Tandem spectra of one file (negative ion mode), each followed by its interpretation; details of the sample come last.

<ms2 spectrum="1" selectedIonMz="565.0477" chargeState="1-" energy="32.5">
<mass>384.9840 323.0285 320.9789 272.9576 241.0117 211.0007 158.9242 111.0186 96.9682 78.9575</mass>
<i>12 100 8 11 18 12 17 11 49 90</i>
<label>"C9H11N2O11P2-" "" "" "" "C6H10O8P-" "C5H8O7P-" "" "" "" ""</label>
</ms2>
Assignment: Putatively Uridine diphosphate glucose (C15H24N2O17P2, [M-H]-): O=P(O)(OC1OC(CO)C(O)C(O)C1O)OP(=O)(O)OCC1OC(n2ccc(=O)[nH]c2=O)C(O)C1O Isomers are not excluded. RT = 0.2 min

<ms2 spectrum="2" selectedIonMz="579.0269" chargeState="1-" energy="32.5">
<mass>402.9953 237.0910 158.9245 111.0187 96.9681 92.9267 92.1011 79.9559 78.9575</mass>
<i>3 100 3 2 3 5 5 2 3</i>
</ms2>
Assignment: Likely formula C15H22N2O18P2 ([M-H]-, ion C15H21N2O18P2-). Confidence 0.98. RT = 0.2 min.
Structure candidates for C15H22N2O18P2 [M-H]-, most likely first: Uridine 5'-diphosphoglucuronic acid, O=C(O)C1OC(OP(=O)(O)OP(=O)(O)OCC2OC(n3ccc(=O)[nH]c3=O)C(O)C2O)C(O)C(O)C1O (30%) | O=CC(O)C(O)C(O)C(O)C(=O)OP(=O)(OCC1OC(n2ccc(=O)[nH]c2=O)C(O)C1O)OP(=O)(O)O (8%) | O=C(OC1C(COP(=O)(O)OP(=O)(O)O)OC(n2ccc(=O)[nH]c2=O)C1O)C(=O)C(O)C(O)C(O)CO (7%) | O=C(OP(=O)(OCC1OC(n2ccc(=O)[nH]c2=O)C(O)C1O)OP(=O)(O)O)C1OC(O)C(O)C(O)C1O (7%) | O=C(O)C1OC(O)C(OP(=O)(O)OP(=O)(O)OCC2OC(n3ccc(=O)[nH]c3=O)C(O)C2O)C(O)C1O (5%) | not listed (43%)

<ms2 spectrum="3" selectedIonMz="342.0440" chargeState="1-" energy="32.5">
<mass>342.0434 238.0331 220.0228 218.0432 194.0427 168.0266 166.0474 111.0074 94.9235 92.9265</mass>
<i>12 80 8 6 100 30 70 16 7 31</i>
<label>"precursor" "C8H9NNaO6-" "C8H7NNaO5-" "C9H9NNaO4-" "C7H9NNaO4-" "C5H7NNaO4-" "C6H9NNaO3-" "" "" ""</label>
</ms2>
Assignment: Likely formula C11H15NO10 ([M+Na-2H]-, ion C11H13NNaO10-). Another ion of the same compound would help confirm this. Confidence 0.93. RT = 0.2 min

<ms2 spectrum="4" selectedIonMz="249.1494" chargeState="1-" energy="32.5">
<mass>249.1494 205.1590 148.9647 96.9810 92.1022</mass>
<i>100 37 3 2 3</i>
<label>"precursor" "C14H21O- loss of CO2" "" "" ""</label>
</ms2>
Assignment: Composition C15H21O3-; not identified further. Confidence 0.98. RT = 1.3 min.
Structure candidates for C15H22O3 [M-H]-, most likely first: 3,5-Di-Tert-Butyl-4-Hydroxybenzoic Acid, CC(C)(C)c1cc(C(=O)O)cc(C(C)(C)C)c1O (11%) | not listed (89%)

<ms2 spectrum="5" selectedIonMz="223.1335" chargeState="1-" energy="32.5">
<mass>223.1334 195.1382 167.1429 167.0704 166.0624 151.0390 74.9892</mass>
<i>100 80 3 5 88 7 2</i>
<label>"precursor" "C12H19O2- loss of CO" "" "C9H11O3- loss of C4H8" "C9H10O3-•" "C8H7O3- loss of C5H12" ""</label>
</ms2>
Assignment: Likely formula C13H20O3 ([M-H]-, ion C13H19O3-). Confidence 0.99. RT = 1.3 min

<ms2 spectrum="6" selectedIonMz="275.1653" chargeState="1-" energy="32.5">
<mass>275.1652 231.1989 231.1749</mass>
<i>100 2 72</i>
<label>"precursor" "" "C16H23O- loss of CO2"</label>
</ms2>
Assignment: Likely formula C17H24O3 ([M-H]-, ion C17H23O3-). Confidence 0.90. RT = 1.5 min.
Structure candidates for C17H24O3 [M-H]-, most likely first: 3,5-Di-tert-butyl-4-hydroxycinnamic acid, (E)-, CC(C)(C)c1cc(C=CC(=O)O)cc(C(C)(C)C)c1O (33%) | not listed (67%)

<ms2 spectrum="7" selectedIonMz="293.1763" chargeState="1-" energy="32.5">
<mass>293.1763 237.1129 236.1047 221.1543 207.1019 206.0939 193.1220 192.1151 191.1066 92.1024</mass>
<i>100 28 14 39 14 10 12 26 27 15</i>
<label>"precursor" "C13H17O4- loss of C4H8" "C13H16O4-•" "C14H21O2- loss of C3H4O2" "C12H15O3- loss of C5H10O" "C12H14O3-•" "C12H17O2-" "C12H16O2-•" "C12H15O2-" ""</label>
</ms2>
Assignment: Composition C17H25O4-; not identified further. Confidence 1.00. RT = 1.5 min

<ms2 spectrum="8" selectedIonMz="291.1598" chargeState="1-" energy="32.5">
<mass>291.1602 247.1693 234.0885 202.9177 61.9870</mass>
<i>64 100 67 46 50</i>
<label>"precursor" "C16H23O2- loss of CO2" "C13H14O4-•" "" ""</label>
</ms2>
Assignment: Composition C17H23O4-; not identified further. Confidence 0.96. RT = 1.5 min

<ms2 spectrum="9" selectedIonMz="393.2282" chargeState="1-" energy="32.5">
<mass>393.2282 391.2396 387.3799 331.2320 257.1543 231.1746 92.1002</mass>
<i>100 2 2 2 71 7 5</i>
<label>"precursor" "" "" "" "C17H21O2-" "C16H23O-" ""</label>
</ms2>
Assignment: Likely formula C22H34O6 ([M-H]-, ion C22H33O6-). Class: Cinnamic acids and derivatives. Confidence 0.98. RT = 1.7 min.
Structure candidates for C22H34O6 [M-H]-, most likely first: CC(C)(C)c1cc(C=CC(=O)OCC(CO)(CO)CO)cc(C(C)(C)C)c1O (in silico) (22%) | not listed (78%)

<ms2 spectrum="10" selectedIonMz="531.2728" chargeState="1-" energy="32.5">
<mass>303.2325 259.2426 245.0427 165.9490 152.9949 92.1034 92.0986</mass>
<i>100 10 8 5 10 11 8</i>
<label>"C20H31O2-" "C19H31-" "C6H14O8P-" "" "C3H6O5P-" "" ""</label>
</ms2>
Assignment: Level 3: LPG 20:4 | C26H45O9P | [M-H]-. RT = 2.1 min

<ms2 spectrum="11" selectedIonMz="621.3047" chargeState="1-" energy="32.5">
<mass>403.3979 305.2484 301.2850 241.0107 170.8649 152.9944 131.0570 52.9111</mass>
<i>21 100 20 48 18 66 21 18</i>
<label>"" "C20H33O2-" "" "C6H10O8P-" "" "" "" ""</label>
</ms2>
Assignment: Lipid: LPI 20:3 (C29H51O12P, [M-H]-). Double-bond position and branching are not determined. RT = 2.2 min

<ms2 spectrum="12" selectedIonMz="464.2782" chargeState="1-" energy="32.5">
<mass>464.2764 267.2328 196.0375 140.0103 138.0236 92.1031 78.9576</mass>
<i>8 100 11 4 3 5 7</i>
<label>"precursor" "C17H31O2-" "C5H11NO5P-" "" "" "" ""</label>
</ms2>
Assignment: Lipid: LPE 17:1 (C22H44NO7P, [M-H]-). RT = 2.4 min

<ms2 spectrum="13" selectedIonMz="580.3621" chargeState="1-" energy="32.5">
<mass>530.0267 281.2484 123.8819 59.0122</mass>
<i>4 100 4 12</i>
<label>"" "C18H33O2-" "" ""</label>
</ms2>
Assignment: Composition C28H55NO9P-; not identified further. Class: Glycerophospholipids. Confidence 0.92. RT = 2.4 min

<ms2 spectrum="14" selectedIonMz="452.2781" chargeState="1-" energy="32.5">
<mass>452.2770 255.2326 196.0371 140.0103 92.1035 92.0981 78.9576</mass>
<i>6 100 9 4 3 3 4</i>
<label>"precursor" "C16H31O2-" "C5H11NO5P-" "" "" "" ""</label>
</ms2>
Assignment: Fragments are those of a lysophosphatidylethanolamine. Mass fits LPE 16:0, C21H44NO7P, as [M-H]-. RT = 2.4 min

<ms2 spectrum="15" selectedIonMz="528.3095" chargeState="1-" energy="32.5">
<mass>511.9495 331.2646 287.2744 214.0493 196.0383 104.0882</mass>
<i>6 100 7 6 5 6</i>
<label>"" "" "C21H35-" "" "C5H11NO5P-" ""</label>
</ms2>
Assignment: Level 3: LPE 22:4 | C27H48NO7P | [M-H]-. Double-bond position and branching are not determined. RT = 2.4 min

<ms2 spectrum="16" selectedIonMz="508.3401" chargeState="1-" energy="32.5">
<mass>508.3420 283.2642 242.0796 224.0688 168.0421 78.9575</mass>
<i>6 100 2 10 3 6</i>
<label>"precursor" "C18H35O2-" "" "C7H15NO5P-" "" ""</label>
</ms2>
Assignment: Likely formula C25H52NO7P ([M-H]-, ion C25H51NO7P-). Confidence 0.99. RT = 2.6 min.
Structure candidates for C25H52NO7P [M-H]-, most likely first: CCCCCCCCCCCCCCCCCC(=O)OCC(O)COP(=O)(O)OCCN(C)C (47%) | not listed (53%)

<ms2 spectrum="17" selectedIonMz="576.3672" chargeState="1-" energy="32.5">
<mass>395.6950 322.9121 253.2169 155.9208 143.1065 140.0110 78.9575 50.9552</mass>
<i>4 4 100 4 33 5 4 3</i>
<label>"" "" "C16H29O2-" "" "C8H15O2-" "C2H7NO4P-" "" ""</label>
</ms2>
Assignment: phosphatidylethanolamine; PE 8:0_16:1; C29H56NO8P; [M-H]-. RT = 2.8 min

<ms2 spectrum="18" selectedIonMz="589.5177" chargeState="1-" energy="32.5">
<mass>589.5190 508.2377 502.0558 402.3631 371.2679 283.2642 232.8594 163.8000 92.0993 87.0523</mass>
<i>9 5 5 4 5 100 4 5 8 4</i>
<label>"precursor" "" "" "" "" "C18H35O2-" "" "" "" ""</label>
</ms2>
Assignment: Composition C36H70NaO4-; not identified further. Another ion of the same compound would help confirm this. Confidence 0.96. RT = 2.9 min

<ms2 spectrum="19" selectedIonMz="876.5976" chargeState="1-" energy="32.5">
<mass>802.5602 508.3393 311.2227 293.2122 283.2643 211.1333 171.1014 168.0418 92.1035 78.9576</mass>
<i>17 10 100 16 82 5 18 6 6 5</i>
<label>"C43H81NO10P- loss of C3H6O2" "C25H51NO7P-" "C18H31O4-" "C18H29O3-" "C18H35O2-" "C12H19O3-" "C9H15O3-" "C4H11NO4P-" "" ""</label>
</ms2>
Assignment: Likely formula C44H84NO10P ([M+CH3COO]-, ion C46H87NO12P-). Confidence 0.94. RT = 3.0 min

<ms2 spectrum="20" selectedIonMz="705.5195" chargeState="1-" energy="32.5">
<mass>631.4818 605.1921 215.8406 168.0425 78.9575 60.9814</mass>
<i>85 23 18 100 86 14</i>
<label>"C34H68N2O6P- loss of C3H6O2" "" "" "C4H11NO4P-" "" ""</label>
</ms2>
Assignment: Composition C37H74N2O8P-; not identified further. Confidence 1.00. RT = 3.0 min

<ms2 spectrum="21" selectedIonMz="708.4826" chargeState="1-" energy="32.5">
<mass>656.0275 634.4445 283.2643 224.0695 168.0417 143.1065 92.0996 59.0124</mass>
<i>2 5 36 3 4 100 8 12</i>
<label>"" "C33H65NO8P- loss of C3H6O2" "C18H35O2-" "" "" "C8H15O2-" "" ""</label>
</ms2>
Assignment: Level 3: PC 8:0_18:0 | C34H68NO8P | [M+CH3COO]-. RT = 3.0 min

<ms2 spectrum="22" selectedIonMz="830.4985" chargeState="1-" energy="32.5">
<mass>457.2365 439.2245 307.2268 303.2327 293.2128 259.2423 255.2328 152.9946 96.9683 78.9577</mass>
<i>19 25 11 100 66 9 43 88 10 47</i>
<label>"C26H36NO4P-•" "C23H36O6P-" "C19H31O3-" "C20H31O2-" "" "C19H31-" "C16H31O2-" "C3H6O5P-" "" ""</label>
</ms2>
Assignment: Likely formula C46H74NO10P ([M-H]-, ion C46H73NO10P-). Class: Glycerophospholipids. Confidence 0.93. RT = 3.0 min

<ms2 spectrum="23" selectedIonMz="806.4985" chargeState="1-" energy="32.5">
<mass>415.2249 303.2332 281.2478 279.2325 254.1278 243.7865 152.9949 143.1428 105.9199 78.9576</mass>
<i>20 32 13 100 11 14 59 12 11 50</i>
<label>"C21H36O6P-" "" "C18H33O2-" "C18H31O2-" "" "" "C3H6O5P-" "C9H19O-" "" ""</label>
</ms2>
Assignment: Likely formula C44H74NO10P ([M-H]-, ion C44H73NO10P-). Class: Glycerophospholipids. Confidence 0.93. RT = 3.1 min

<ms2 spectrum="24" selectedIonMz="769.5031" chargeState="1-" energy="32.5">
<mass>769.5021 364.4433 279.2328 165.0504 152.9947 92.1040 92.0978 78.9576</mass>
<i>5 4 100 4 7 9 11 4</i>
<label>"precursor" "" "C18H31O2-" "" "C3H6O5P-" "" "" ""</label>
</ms2>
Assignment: Lipid: PG 18:2_18:2 (C42H75O10P, [M-H]-). RT = 3.1 min

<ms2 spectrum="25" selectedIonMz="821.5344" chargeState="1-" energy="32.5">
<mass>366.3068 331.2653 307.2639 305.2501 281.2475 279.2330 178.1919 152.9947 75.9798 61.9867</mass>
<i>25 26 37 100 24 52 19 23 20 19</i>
<label>"" "" "C20H35O2-" "" "C18H33O2-" "C18H31O2-" "" "C3H6O5P-" "" ""</label>
</ms2>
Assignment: PG 18:2_22:4, C46H79O10P, [M-H]-; phosphatidylglycerol (or its isomer BMP) by its class-specific fragments. RT = 3.1 min

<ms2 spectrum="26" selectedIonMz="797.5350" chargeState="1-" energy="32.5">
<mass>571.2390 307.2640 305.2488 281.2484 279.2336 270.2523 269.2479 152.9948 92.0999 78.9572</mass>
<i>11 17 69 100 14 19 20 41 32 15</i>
<label>"" "C20H35O2-" "C20H33O2-" "C18H33O2-" "" "" "C17H33O2-" "C3H6O5P-" "" ""</label>
</ms2>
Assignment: Head-group and chain ions give phosphatidylglycerol (or its isomer BMP): PG 18:1_20:3, C44H79O10P, [M-H]-. RT = 3.1 min

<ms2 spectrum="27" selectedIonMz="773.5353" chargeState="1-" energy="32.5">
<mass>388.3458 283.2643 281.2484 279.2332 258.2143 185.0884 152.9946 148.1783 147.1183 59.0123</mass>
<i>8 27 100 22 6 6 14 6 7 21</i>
<label>"" "C18H35O2-" "C18H33O2-" "C18H31O2-" "" "" "C3H6O5P-" "" "C11H15-" ""</label>
</ms2>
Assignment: Lipid: PG 18:1_18:1 (C42H79O10P, [M-H]-). RT = 3.2 min

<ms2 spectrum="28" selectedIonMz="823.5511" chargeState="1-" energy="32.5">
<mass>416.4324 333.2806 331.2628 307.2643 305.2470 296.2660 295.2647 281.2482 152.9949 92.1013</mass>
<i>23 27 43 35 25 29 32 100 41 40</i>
<label>"" "" "C22H35O2-" "C20H35O2-" "C20H33O2-" "" "" "C18H33O2-" "C3H6O5P-" ""</label>
</ms2>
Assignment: [M-H]- of PG 40:5, C46H81O10P (rule-based lipid annotation). RT = 3.2 min

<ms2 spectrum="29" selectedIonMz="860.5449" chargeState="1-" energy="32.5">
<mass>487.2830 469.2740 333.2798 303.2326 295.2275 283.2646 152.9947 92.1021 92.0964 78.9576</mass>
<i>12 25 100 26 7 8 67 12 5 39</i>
<label>"C25H44O7P-" "C32H37O3-" "C22H37O2-" "C20H31O2-" "C18H31O3-" "" "C3H6O5P-" "" "" ""</label>
</ms2>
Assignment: Likely formula C48H80NO10P ([M-H]-, ion C48H79NO10P-). Confidence 0.97. RT = 3.2 min

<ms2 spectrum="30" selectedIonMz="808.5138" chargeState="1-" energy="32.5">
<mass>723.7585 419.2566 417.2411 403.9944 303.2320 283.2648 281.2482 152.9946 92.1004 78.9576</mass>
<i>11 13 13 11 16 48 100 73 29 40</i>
<label>"" "C21H40O6P-" "C21H38O6P-" "" "C20H31O2-" "" "C18H33O2-" "C3H6O5P-" "" ""</label>
</ms2>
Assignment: [M-H]- of PS 38:5, C44H76NO10P. Confidence 0.96. RT = 3.2 min

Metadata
Sample origin: Homo sapiens
Instrument: Thermo Q Exactive Orbitrap
Material: cultured CD34+-derived reticulocytes
Extract: MeOH:MeCN:H2O (5:3:2)
Method: lipidomics, negative mode
Dataset: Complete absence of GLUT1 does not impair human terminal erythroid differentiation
